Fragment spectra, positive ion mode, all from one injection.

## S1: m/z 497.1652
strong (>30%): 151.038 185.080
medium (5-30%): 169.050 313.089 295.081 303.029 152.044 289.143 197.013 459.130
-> Ion C23H29O12+, likely [M+H]+ of C23H28O12; structure open. Class: Tannins. It comes off at 3.2 min.
Possible structures for C23H28O12 [M+H]+ (probability): COc1cc(C(=O)OCC2OC(Oc3cc(OC)c(OC)c(OC)c3)C(O)C(O)C2O)ccc1O: 0.52; not listed: 0.48
Peak formulas, by exact mass: 295.081: C14H15O7+; 289.143: C17H21O4+; 185.080: C9H13O4+; 169.050: C8H9O4+; 151.038: C8H7O3+

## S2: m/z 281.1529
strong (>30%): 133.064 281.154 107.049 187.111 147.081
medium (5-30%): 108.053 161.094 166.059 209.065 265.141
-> The ion is C19H21O2+. It comes off at 3.3 min.
Peak formulas, by exact mass: 281.154: C19H21O2+ precursor; 187.111: C13H15O+ loss of C6H6O; 147.081: C10H11O+ loss of C9H10O; 133.064: C9H9O+ loss of C10H12O; 107.049: C7H7O+ loss of C12H14O

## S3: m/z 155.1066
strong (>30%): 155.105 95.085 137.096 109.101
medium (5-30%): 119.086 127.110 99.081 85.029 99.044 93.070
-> The ion is C9H15O2+. It comes off at 3.4 min.
Peak formulas, by exact mass: 155.105: C9H15O2+ precursor; 137.096: C9H13O+ loss of H2O; 119.086: C9H11+ loss of 2 H2O; 109.101: C8H13+ loss of CH2O2; 99.081: C6H11O+ loss of C3H4O; 99.044: C5H7O2+ loss of C4H8; 95.085: C7H11+ loss of C2H4O2; 93.070: C7H9+ loss of C2H6O2

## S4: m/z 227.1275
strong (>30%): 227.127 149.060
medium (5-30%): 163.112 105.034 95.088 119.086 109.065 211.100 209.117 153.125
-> The ion is C12H19O4+. It comes off at 3.5 min.
Peak formulas, by exact mass: 227.127: C12H19O4+ precursor; 209.117: C12H17O3+ loss of H2O; 163.112: C11H15O+ loss of CH2O2 + H2O; 149.060: C9H9O2+ loss of C3H10O2; 119.086: C9H11+ loss of C3H8O4; 109.065: C7H9O+ loss of C5H10O3; 105.034: C7H5O+ loss of C5H14O3

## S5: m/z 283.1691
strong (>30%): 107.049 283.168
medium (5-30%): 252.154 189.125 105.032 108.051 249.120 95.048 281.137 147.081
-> The ion is C19H23O2+. It comes off at 3.6 min.
Peak formulas, by exact mass: 283.168: C19H23O2+ precursor; 147.081: C10H11O+ loss of C9H12O; 107.049: C7H7O+ loss of C12H16O; 95.048: C6H7O+ loss of C13H16O

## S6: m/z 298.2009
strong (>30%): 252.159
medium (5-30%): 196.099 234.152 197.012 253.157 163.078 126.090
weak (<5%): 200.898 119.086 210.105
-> The ion is C16H28NO4+. It comes off at 3.8 min.
Peak formulas, by exact mass: 252.159: C14H22NO3+ loss of C2H6O; 119.086: C9H11+ loss of C7H17NO4

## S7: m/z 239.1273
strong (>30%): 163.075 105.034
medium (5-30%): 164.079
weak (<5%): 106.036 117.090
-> Ion C13H19O4+, likely [M+H]+ of C13H18O4; structure open. Class: Benzene and substituted derivatives. It comes off at 3.9 min.
Possible structures for C13H18O4 [M+H]+ (probability): 1-(2-hydroxypropoxy)propan-2-yl benzoate, CC(O)COCC(C)OC(=O)c1ccccc1: 0.30; 3-(3-hydroxypropoxy)propyl benzoate, O=C(OCCCOCCCO)c1ccccc1: 0.12; 2-(2-hydroxypropoxy)propyl benzoate, CC(O)COC(C)COC(=O)c1ccccc1: 0.06; 1-(1-hydroxypropan-2-yloxy)propan-2-yl benzoate, CC(CO)OCC(C)OC(=O)c1ccccc1: 0.06; 2-(1-hydroxypropan-2-yloxy)propyl benzoate, CC(CO)OC(C)COC(=O)c1ccccc1: 0.03; not listed: 0.43
Peak formulas, by exact mass: 163.075: C10H11O2+ loss of C3H8O2; 105.034: C7H5O+ loss of C6H14O3

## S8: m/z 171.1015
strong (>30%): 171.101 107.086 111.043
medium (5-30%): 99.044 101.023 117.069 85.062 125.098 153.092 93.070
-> The ion is C9H15O3+. It comes off at 3.9 min.
Peak formulas, by exact mass: 171.101: C9H15O3+ precursor; 153.092: C9H13O2+ loss of H2O; 117.069: C9H9+ loss of 3 H2O; 111.043: C6H7O2+ loss of C3H8O; 107.086: C8H11+ loss of CH2O2 + H2O; 101.023: C4H5O3+ loss of C5H10; 99.044: C5H7O2+ loss of C4H8O; 93.070: C7H9+ loss of C2H6O3

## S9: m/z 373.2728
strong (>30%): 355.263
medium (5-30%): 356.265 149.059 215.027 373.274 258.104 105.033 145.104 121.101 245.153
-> The ion is C24H37O3+. It comes off at 3.9 min.
Peak formulas, by exact mass: 373.274: C24H37O3+ precursor; 355.263: C24H35O2+ loss of H2O; 245.153: C16H21O2+ loss of C8H16O; 149.059: C9H9O2+; 121.101: C9H13+; 105.033: C7H5O+

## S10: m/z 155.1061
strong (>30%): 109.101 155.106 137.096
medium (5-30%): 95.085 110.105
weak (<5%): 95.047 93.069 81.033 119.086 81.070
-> Ion C9H15O2+, likely [M+H]+ of C9H14O2; structure open. It comes off at 4.1 min.
Possible structures for C9H14O2 [M+H]+ (probability): 2-nonen-4-olide, CCCCCC1C=CC(=O)O1: 0.43; 2-butan-2-yl-2,3-dihydropyran-6-one, CCC(C)C1CC=CC(=O)O1: 0.05; 2-butyl-3-methyl-2H-furan-5-one, CCCCC1OC(=O)C=C1C: 0.03; not listed: 0.49
Peak formulas, by exact mass: 155.106: C9H15O2+ precursor; 137.096: C9H13O+ loss of H2O; 109.101: C8H13+ loss of CH2O2; 95.085: C7H11+ loss of C2H4O2

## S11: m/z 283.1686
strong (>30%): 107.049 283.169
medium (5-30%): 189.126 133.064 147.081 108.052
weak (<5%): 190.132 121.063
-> The ion is C19H23O2+. It comes off at 4.2 min.
Possible structures for C19H24O3 [M+H-H2O]+ (probability): Centrolobol, Oc1ccc(CCCCC(O)CCc2ccc(O)cc2)cc1: 0.10; not listed: 0.90
Peak formulas, by exact mass: 283.169: C19H23O2+ precursor; 189.126: C13H17O+ loss of C6H6O; 147.081: C10H11O+ loss of C9H12O; 133.064: C9H9O+ loss of C10H14O; 107.049: C7H7O+ loss of C12H16O

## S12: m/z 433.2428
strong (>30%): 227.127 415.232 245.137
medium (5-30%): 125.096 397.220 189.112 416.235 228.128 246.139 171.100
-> Ion formula probably C21H37O9+. It comes off at 4.2 min.
Peak formulas, by exact mass: 415.232: C21H35O8+ loss of H2O; 397.220: C21H33O7+ loss of 2 H2O; 245.137: C12H21O5+ loss of C9H16O4; 227.127: C12H19O4+; 189.112: C9H17O4+; 125.096: C8H13O+

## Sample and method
Organism: Homo sapiens
Instrument: maXis
Sample metadata: material: feces
Data set: Danone fermentation study
